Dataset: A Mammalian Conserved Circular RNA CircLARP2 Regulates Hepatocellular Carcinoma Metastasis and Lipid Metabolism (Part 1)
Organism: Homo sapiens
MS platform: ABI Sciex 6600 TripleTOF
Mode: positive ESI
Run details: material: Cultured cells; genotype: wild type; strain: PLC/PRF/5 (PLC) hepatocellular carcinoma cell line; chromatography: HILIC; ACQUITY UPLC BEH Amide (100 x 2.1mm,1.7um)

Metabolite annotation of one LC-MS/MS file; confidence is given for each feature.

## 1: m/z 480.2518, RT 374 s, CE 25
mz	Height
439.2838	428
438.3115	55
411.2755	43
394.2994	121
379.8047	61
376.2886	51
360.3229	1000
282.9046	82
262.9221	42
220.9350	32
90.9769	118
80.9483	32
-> Unassigned.

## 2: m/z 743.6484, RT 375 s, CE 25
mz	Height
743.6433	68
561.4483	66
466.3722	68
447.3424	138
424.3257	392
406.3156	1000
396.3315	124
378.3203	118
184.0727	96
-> No confident match or formula.

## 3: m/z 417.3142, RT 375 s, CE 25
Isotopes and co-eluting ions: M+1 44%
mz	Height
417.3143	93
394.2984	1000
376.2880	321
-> No annotation.

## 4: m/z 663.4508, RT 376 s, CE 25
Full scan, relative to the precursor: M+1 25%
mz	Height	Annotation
663.4519	139	precursor
607.3900	491	C38H56O4P+ (loss of C4H8)
551.3274	731	C34H48O4P+ (loss of C8H16)
495.2651	1000	C30H40O4P+ (loss of C12H24)
439.2021	178
-> Putatively Tris(2,4-di-tert-butylphenyl)phosphate (C42H63O4P, [M+H]+): CC(C)(C)c1ccc(OP(=O)(Oc2ccc(C(C)(C)C)cc2C(C)(C)C)Oc2ccc(C(C)(C)C)cc2C(C)(C)C)c(C(C)(C)C)c1 Regioisomers cannot be ruled out by MS2. Class: Organic acids and derivatives / Organic phosphoric acids and derivatives.

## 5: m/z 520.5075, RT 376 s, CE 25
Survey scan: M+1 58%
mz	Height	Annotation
520.5084	858	precursor
502.4974	1000	C34H64NO+ (loss of H2O)
478.2300	50
360.3237	63
282.2784	134	C18H36NO+
280.2631	336	C18H34NO+
264.2680	740	C18H34N+
256.2633	55	C16H34NO+
252.2680	57	C17H34N+
135.1167	59	C10H15+
133.0855	66
121.1012	64	C9H13+
97.1012	53	C7H13+
95.0856	74	C7H11+
93.0699	53	C7H9+
90.9771	124
89.0597	54
83.0858	69	C6H11+
-> Level 3: Cer 18:1;O2/16:0 | C34H67NO3 | [M+H-H2O]+.

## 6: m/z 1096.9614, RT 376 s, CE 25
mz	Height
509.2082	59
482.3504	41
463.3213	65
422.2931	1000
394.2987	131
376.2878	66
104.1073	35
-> No confident match or formula.

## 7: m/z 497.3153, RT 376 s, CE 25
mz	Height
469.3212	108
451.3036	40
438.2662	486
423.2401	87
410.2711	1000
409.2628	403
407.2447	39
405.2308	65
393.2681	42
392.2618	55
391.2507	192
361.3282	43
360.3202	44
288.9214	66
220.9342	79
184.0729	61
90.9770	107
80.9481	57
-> Unassigned.

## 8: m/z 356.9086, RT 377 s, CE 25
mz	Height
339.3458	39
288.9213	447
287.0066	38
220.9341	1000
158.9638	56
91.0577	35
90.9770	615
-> No annotation.

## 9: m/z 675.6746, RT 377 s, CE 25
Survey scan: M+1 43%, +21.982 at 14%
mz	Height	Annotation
338.3411	1000	C22H44NO+
321.3150	251	C22H41O+
303.3036	177
149.1325	40	C11H17+
135.1167	38
123.1169	33
114.0915	40
111.1167	53	C8H15+
109.1013	45	C8H13+
100.0757	31
97.1013	61	C7H13+
95.0861	50	C7H11+
83.0858	51	C6H11+
81.0702	36
-> Ion formula C44H87N2O2+; adduct and structure open. Class: Fatty Acyls. (p = 0.99)

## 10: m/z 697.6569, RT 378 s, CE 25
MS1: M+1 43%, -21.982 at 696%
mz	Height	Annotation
360.3230	1000	C22H43NNaO+
184.0729	129
-> Ion formula C44H86N2NaO2+; adduct and structure open. Another ion of the same compound would help confirm this. (p = 0.97)

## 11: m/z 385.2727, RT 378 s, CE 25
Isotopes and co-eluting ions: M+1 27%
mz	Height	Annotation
385.2726	1000	precursor
171.1170	88	C13H15+
159.1169	114	C12H15+
145.1007	130	C11H13+
143.0852	96	C11H11+
133.1011	168	C10H13+
131.0854	207	C10H11+
121.1013	112	C9H13+
119.0855	217	C9H11+
117.0700	137	C9H9+
109.1012	97	C8H13+
107.0856	185	C8H11+
105.0701	221	C8H9+
95.0858	220	C7H11+
93.0702	315	C7H9+
91.0546	290	C7H7+
81.0703	249	C6H9+
79.0546	264	C6H7+
-> Ion formula C25H37O3+; adduct and structure open. (p = 1.00)

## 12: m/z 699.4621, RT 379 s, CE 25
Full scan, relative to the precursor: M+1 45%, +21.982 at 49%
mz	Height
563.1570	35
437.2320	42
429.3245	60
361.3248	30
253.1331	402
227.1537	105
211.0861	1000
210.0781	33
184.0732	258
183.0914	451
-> Not annotated.

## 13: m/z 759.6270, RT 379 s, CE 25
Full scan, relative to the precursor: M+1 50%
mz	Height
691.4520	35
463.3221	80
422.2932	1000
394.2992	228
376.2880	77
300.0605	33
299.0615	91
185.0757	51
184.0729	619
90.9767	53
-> Unassigned.

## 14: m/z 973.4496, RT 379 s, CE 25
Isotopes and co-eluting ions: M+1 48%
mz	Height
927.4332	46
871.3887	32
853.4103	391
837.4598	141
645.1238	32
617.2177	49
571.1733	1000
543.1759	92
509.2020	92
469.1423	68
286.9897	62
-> Unknown.

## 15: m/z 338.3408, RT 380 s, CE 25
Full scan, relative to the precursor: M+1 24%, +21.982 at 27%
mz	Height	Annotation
338.3411	1000	precursor
321.3148	273	C22H41O+ (loss of NH3)
303.3037	237
163.1481	56	C12H19+ (loss of C10H25NO)
149.1320	89	C11H17+ (loss of C11H27NO)
135.1168	105	C10H15+
128.1071	65	C7H14NO+
125.1320	56	C9H17+
123.1170	59	C9H15+
121.1010	61	C9H13+
114.0916	83	C6H12NO+
111.1170	130	C8H15+
109.1014	81	C8H13+
100.0759	60	C5H10NO+
97.1015	179	C7H13+
95.0857	115	C7H11+
83.0860	159	C6H11+
81.0703	100	C6H9+
-> Ion formula C22H44NO+; adduct and structure open. Class: Fatty Acyls. Possibly formed in the source. (p = 1.00)

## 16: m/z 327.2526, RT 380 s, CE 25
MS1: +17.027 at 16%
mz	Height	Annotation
327.2530	1000	precursor
271.2265	288	C16H31O3+ (loss of C3H4O)
225.2202	109
217.1947	170	C16H25+ (loss of C3H10O4)
135.1165	106	C10H15+ (loss of C9H20O4)
133.0858	167
129.9879	198
128.9534	143
123.1170	155	C9H15+
111.1168	113	C8H15+
109.1013	229	C8H13+
97.1014	200	C7H13+
95.0858	379	C7H11+
90.9772	181
89.0601	311
83.0858	149	C6H11+
81.0703	215	C6H9+
80.9483	123
-> Ion formula C19H35O4+; adduct and structure open. (p = 0.97)

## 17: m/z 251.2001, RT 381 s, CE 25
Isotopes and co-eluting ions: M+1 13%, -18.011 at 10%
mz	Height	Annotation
251.2002	1000	precursor
233.1895	248	C16H25O+ (loss of H2O)
215.1790	222	C16H23+ (loss of 2 H2O)
149.0955	59	C10H13O+ (loss of C6H14O)
135.1166	84	C10H15+ (loss of C6H12O2)
135.0804	111	C9H11O+ (loss of C7H16O)
133.1009	94	C10H13+ (loss of C6H14O2)
127.1117	76	C8H15O+ (loss of C8H12O)
121.1012	126	C9H13+ (loss of C7H14O2)
119.0855	70	C9H11+ (loss of C7H16O2)
113.0961	64	C7H13O+ (loss of C9H14O)
109.1013	83	C8H13+ (loss of C8H14O2)
107.0856	85	C8H11+ (loss of C8H16O2)
97.0649	61	C6H9O+ (loss of C10H18O)
95.0859	110	C7H11+ (loss of C9H16O2)
93.0701	73	C7H9+ (loss of C9H18O2)
81.0703	93	C6H9+ (loss of C10H18O2)
79.0546	58	C6H7+ (loss of C10H20O2)
-> Ion formula C16H27O2+; adduct and structure open. (p = 1.00)

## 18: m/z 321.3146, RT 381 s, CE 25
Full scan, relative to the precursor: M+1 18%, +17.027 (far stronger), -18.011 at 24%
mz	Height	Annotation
321.3149	1000	precursor
303.3041	193	C22H39+ (loss of H2O)
299.0607	71
184.8885	68
149.1321	53	C11H17+ (loss of C11H24O)
137.1319	33	C10H17+ (loss of C12H24O)
135.1165	59	C10H15+ (loss of C12H26O)
125.1321	38	C9H17+ (loss of C13H24O)
123.1169	78	C9H15+ (loss of C13H26O)
121.1012	65	C9H13+
111.1167	101	C8H15+
109.1013	113	C8H13+
97.1015	163	C7H13+
95.0858	122	C7H11+
90.9768	57
83.0860	126	C6H11+
81.0702	92	C6H9+
80.9479	52
-> Ion formula C22H41O+; adduct and structure open. Class: Fatty Acyls. Possibly formed in the source. (p = 1.00)

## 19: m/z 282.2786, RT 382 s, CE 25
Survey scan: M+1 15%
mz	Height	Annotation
282.2785	1000	precursor
265.2520	171	C18H33O+ (loss of NH3)
247.2415	193	C18H31+ (loss of H2O + NH3)
149.1324	62	C11H17+ (loss of C7H19NO)
135.1168	70	C10H15+ (loss of C8H21NO)
128.1067	39	C7H14NO+ (loss of C11H22)
123.1169	34	C9H15+ (loss of C9H21NO)
121.1012	53	C9H13+ (loss of C9H23NO)
114.0914	62	C6H12NO+ (loss of C12H24)
111.1168	76	C8H15+ (loss of C10H21NO)
111.0807	34	C7H11O+ (loss of C11H25N)
109.1012	61	C8H13+ (loss of C10H23NO)
100.0760	42	C5H10NO+ (loss of C13H26)
97.1015	114	C7H13+ (loss of C11H23NO)
95.0857	70	C7H11+ (loss of C11H25NO)
90.9769	48
83.0859	90	C6H11+ (loss of C12H25NO)
81.0703	58	C6H9+
-> FA 18:1 amide, C18H35NO, [M+H]+ (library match). Double-bond position and branching are not determined. (fatty acid amide)

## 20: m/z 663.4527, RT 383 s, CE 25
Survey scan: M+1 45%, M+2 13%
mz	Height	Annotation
663.4525	125	precursor
607.3899	457	C38H56O4P+ (loss of C4H8)
551.3271	735
495.2648	1000	C30H40O4P+ (loss of C12H24)
439.2025	180	C26H32O4P+
-> C42H63O4P, seen as [M+H]+. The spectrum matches Tris(2,4-di-tert-butylphenyl)phosphate, CC(C)(C)c1ccc(OP(=O)(Oc2ccc(C(C)(C)C)cc2C(C)(C)C)Oc2ccc(C(C)(C)C)cc2C(C)(C)C)c(C(C)(C)C)c1 (MSI level 2). Class: Organic acids and derivatives > Organic phosphoric acids and derivatives.

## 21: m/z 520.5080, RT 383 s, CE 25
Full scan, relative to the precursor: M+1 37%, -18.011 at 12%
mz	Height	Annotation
520.5085	928	precursor
502.4973	1000	C34H64NO+ (loss of H2O)
384.8521	31
282.2784	109	C18H36NO+
280.2631	341	C18H34NO+
264.2680	806	C18H34N+
256.2635	48	C16H34NO+
252.2669	78
135.1165	52	C10H15+
133.0860	58
121.1005	69	C9H13+
97.1014	53	C7H13+
95.0858	68	C7H11+
93.0699	35
90.9770	133
89.0599	50
83.0860	55	C6H11+
81.0701	52	C6H9+
-> Fragments are those of a ceramide. Mass fits Cer 18:1;O2/16:0, C34H67NO3, as [M+H-H2O]+.

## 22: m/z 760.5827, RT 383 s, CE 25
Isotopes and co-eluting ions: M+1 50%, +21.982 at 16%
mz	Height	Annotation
760.5789	58	precursor
184.0729	1000	C5H15NO4P+
86.0968	31
-> Ion C42H83NO8P+, likely [M+H]+ of C42H82NO8P; structure open. Class: Glycerophospholipids. (p = 0.94)

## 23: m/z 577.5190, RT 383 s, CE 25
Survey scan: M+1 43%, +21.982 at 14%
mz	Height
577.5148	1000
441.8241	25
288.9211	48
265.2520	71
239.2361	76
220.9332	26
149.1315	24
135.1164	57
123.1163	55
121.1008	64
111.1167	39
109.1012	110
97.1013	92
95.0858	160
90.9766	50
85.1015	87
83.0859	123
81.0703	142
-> Not annotated.

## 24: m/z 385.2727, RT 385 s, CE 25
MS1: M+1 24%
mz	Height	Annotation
385.2730	1000	precursor
316.8698	119
159.1163	116	C12H15+
145.1008	175	C11H13+
133.1004	162	C10H13+
131.0853	213	C10H11+
121.1011	117	C9H13+
119.0851	197	C9H11+
117.0699	122	C9H9+
109.1014	108	C8H13+
107.0856	193	C8H11+
105.0701	250	C8H9+
95.0860	202	C7H11+
93.0702	349	C7H9+
91.0546	288	C7H7+
90.9768	136
81.0704	282	C6H9+
79.0545	245	C6H7+
-> Ion formula C25H37O3+; adduct and structure open. Possibly formed in the source. (p = 1.00)

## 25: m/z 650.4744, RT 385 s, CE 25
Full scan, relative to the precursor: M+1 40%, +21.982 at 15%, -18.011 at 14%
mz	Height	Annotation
650.4750	47	precursor
184.0729	1000	C5H15NO4P+
-> Ion formula C34H69NO8P+; adduct and structure open. Class: Glycerophospholipids. (p = 1.00)

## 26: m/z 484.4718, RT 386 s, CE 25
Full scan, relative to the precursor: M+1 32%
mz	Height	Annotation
484.4713	1000	precursor
274.2727	14
256.2629	313	C16H34NO+
255.2312	251	C16H31O2+
227.2001	10
-> Ion formula C30H62NO3+; adduct and structure open. (p = 0.92)

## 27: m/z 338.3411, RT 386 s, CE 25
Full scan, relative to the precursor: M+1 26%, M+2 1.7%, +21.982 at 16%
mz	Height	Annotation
338.3409	1000	precursor
321.3147	281	C22H41O+ (loss of NH3)
303.3037	222
163.1477	65	C12H19+ (loss of C10H25NO)
149.1324	74	C11H17+ (loss of C11H27NO)
135.1167	105	C10H15+
128.1069	65	C7H14NO+
125.1324	55	C9H17+
123.1168	60	C9H15+
121.1011	82	C9H13+
114.0914	90	C6H12NO+
111.1170	140	C8H15+
109.1012	94	C8H13+
97.1014	174	C7H13+
95.0858	123	C7H11+
85.1015	53	C6H13+
83.0859	150	C6H11+
81.0702	91	C6H9+
-> Ion C22H44NO+, likely [M+H]+ of C22H43NO; structure open. Class: Fatty Acyls. (p = 0.99)

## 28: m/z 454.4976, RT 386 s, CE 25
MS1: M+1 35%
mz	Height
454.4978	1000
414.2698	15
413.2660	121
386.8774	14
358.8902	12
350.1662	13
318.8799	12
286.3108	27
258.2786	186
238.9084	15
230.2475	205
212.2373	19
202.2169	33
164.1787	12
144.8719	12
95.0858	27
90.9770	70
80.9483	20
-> No annotation.

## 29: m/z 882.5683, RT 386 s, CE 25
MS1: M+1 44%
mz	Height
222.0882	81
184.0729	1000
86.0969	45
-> Unknown.
